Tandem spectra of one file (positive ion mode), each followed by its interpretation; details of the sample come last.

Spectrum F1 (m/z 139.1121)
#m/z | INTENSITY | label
55.0184 | 5.01 | C3H3O+ (loss of C6H12)
55.0547 | 19.75 | C4H7+ (loss of C5H8O)
56.9652 | 9.29 | 
57.0339 | 8.91 | C3H5O+ (loss of C6H10)
67.0546 | 13.57 | C5H7+ (loss of C4H8O)
69.0338 | 6.78 | C4H5O+ (loss of C5H10)
69.0702 | 11.43 | C5H9+ (loss of C4H6O)
70.0654 | 7.10 | 
71.0495 | 3.10 | 
71.0860 | 6.21 | C5H11+ (loss of C4H4O)
72.9374 | 8.47 | 
74.0967 | 42.50 | 
79.0544 | 31.10 | C6H7+ (loss of C3H8O)
81.0336 | 3.86 | 
81.0699 | 6.90 | C6H9+ (loss of C3H6O)
83.0493 | 100.00 | C5H7O+ (loss of C4H8)
84.0526 | 4.58 | 
93.0700 | 33.84 | C7H9+ (loss of C2H6O)
94.0733 | 4.10 | 
95.0855 | 12.27 | C7H11+ (loss of C2H4O)
97.0648 | 14.27 | C6H9O+ (loss of C3H6)
97.0760 | 7.10 | 
98.0599 | 3.20 | 
98.0965 | 10.70 | 
98.9614 | 6.04 | 
109.0285 | 7.02 | 
111.0554 | 6.04 | 
111.0918 | 6.82 | 
111.9685 | 8.89 | 
113.9640 | 16.08 | 
116.9721 | 23.97 | 
121.0399 | 9.93 | 
121.0650 | 4.80 | 
121.1013 | 9.08 | C9H13+ (loss of H2O)
131.9745 | 3.27 | 
139.1122 | 75.00 | C9H15O+ (precursor)
Annotation: Ion formula C9H15O+; adduct and structure open. Elutes at 284 s.

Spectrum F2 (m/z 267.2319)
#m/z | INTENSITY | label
55.0547 | 13.61 | C4H7+
57.0704 | 5.73 | C4H9+
67.0546 | 33.30 | C5H7+
69.0702 | 18.07 | C5H9+
71.0494 | 19.21 | C4H7O+
79.0544 | 14.70 | C6H7+
81.0700 | 65.97 | C6H9+
82.0734 | 4.04 | 
83.0857 | 32.64 | C6H11+
85.0649 | 4.71 | C5H9O+
87.0441 | 5.37 | 
90.9766 | 4.22 | 
93.0700 | 24.98 | C7H9+
95.0856 | 100.00 | C7H11+
96.0889 | 7.78 | 
97.1012 | 18.08 | C7H13+
105.0700 | 4.48 | C8H9+
107.0856 | 26.49 | C8H11+
109.1013 | 60.35 | C8H13+
110.1048 | 4.27 | 
111.0806 | 5.83 | C7H11O+
119.0857 | 5.62 | C9H11+
121.1014 | 24.29 | C9H13+
123.1170 | 21.44 | C9H15+
133.1015 | 6.44 | C10H13+
135.1171 | 46.56 | C10H15+
136.1205 | 5.36 | 
147.1171 | 5.53 | 
149.1327 | 32.79 | C11H17+
161.1325 | 5.36 | 
163.1482 | 7.09 | C12H19+
175.1486 | 5.82 | 
185.1542 | 6.83 | 
231.2108 | 10.45 | 
249.2210 | 11.21 | C17H29O+ (loss of H2O)
267.2318 | 31.05 | C17H31O2+ (precursor)
Annotation: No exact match. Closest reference: FA 18:2;O ([M+H-H2O]+ 279.2319), shifted by -12.0000 (-C). 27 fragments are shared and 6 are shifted. That gives C17H31O2+. The formula is firmer than the structure. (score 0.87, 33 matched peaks). Elutes at 286 s.

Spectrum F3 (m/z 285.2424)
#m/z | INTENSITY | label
55.0548 | 14.82 | C4H7+
57.0704 | 5.95 | C4H9+
61.0289 | 3.27 | 
67.0546 | 59.08 | C5H7+
68.0579 | 3.25 | 
69.0702 | 14.99 | C5H9+
71.0495 | 8.58 | C4H7O+
79.0544 | 22.20 | C6H7+
80.9480 | 10.59 | 
81.0700 | 82.62 | C6H9+
82.0733 | 4.04 | 
82.9450 | 6.41 | 
83.0857 | 14.65 | C6H11+
85.0648 | 5.42 | C5H9O+
90.9767 | 5.39 | 
91.0542 | 10.28 | C7H7+
93.0699 | 41.33 | C7H9+
95.0856 | 100.00 | C7H11+
96.0889 | 5.33 | 
97.0649 | 8.28 | C6H9O+
97.1014 | 8.01 | C7H13+
98.0314 | 3.36 | 
105.0699 | 4.46 | C8H9+
107.0856 | 25.07 | C8H11+
108.0890 | 3.63 | 
109.1013 | 37.08 | C8H13+
119.0859 | 8.04 | C9H11+
121.1014 | 29.52 | C9H13+
123.0808 | 4.09 | C8H11O+
123.1170 | 11.65 | C9H15+
133.1015 | 7.30 | C10H13+
135.1171 | 26.49 | C10H15+
137.1330 | 4.57 | C10H17+
147.1171 | 4.06 | C11H15+
149.1327 | 11.71 | C11H17+
201.0551 | 8.17 | 
Annotation: Ion formula C17H33O3+; adduct and structure open. Elutes at 287 s.

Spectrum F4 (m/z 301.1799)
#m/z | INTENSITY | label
55.0547 | 10.06 | C4H7+
57.0704 | 5.91 | C4H9+
67.0546 | 28.44 | C5H7+
69.0702 | 8.76 | C5H9+
81.0337 | 10.86 | C5H5O+
81.0700 | 40.89 | C6H9+
83.0856 | 10.04 | C6H11+
88.0757 | 11.65 | 
89.0598 | 6.11 | 
90.9767 | 5.76 | 
93.0699 | 8.20 | C7H9+
95.0856 | 41.97 | C7H11+
105.0701 | 6.96 | C8H9+
106.0863 | 10.85 | 
107.0856 | 10.25 | C8H11+
109.1013 | 20.04 | C8H13+
119.0858 | 8.77 | C9H11+
121.1014 | 14.78 | C9H13+
123.1171 | 5.97 | C9H15+
131.0861 | 5.76 | C10H11+
133.1015 | 9.08 | C10H13+
135.1171 | 9.50 | C10H15+
149.1327 | 6.51 | C11H17+
175.1487 | 6.92 | C13H19+
185.1331 | 5.61 | C14H17+
189.0554 | 6.31 | C11H9O3+
231.1016 | 100.00 | C14H15O3+ (loss of C5H10)
232.1049 | 11.02 | 
241.1221 | 6.08 | C16H17O2+ (loss of C3H8O)
259.1330 | 5.95 | C16H19O3+ (loss of C3H6)
267.1961 | 6.42 | 
282.2794 | 7.23 | 
283.1695 | 10.86 | C19H23O2+ (loss of H2O)
283.2422 | 6.56 | 
284.2955 | 6.26 | 
301.1798 | 85.50 | C19H25O3+ (precursor)
Annotation: Ion formula C19H25O3+; adduct and structure open. Elutes at 284 s.

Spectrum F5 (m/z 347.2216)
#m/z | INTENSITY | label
67.0547 | 7.37 | C5H7+
69.0703 | 9.22 | C5H9+
79.0545 | 6.88 | C6H7+
80.9481 | 12.08 | 
81.0338 | 7.04 | C5H5O+
81.0702 | 11.88 | C6H9+
93.0699 | 15.34 | C7H9+
95.0857 | 11.02 | C7H11+
97.0650 | 5.68 | C6H9O+
105.0700 | 6.48 | C8H9+
107.0860 | 7.72 | C8H11+
109.1015 | 8.40 | C8H13+
121.1015 | 7.29 | C9H13+
125.0965 | 6.36 | C8H13O+
135.1174 | 8.16 | C10H15+
149.0966 | 7.29 | C10H13O+
149.1330 | 7.94 | C11H17+
159.1171 | 8.18 | C12H15+
165.0912 | 100.00 | C10H13O2+
166.0947 | 14.55 | 
175.1122 | 10.69 | C12H15O+
177.0915 | 12.51 | C11H13O2+
177.1281 | 8.02 | C12H17O+
189.0915 | 6.54 | C12H13O2+
189.1283 | 7.04 | C13H17O+
191.1073 | 12.16 | C12H15O2+
199.1126 | 6.53 | C14H15O+
203.1073 | 51.86 | C13H15O2+
204.1105 | 5.50 | 
205.1229 | 10.27 | C13H17O2+
217.1227 | 12.22 | C14H17O2+
231.1385 | 7.65 | C15H19O2+
311.2009 | 15.84 | C21H27O2+ (loss of 2 H2O)
329.2112 | 30.32 | C21H29O3+ (loss of H2O)
330.2152 | 8.58 | 
347.2209 | 27.44 | C21H31O4+ (precursor)
Annotation: Ion formula C21H31O4+; adduct and structure open. Elutes at 285 s.

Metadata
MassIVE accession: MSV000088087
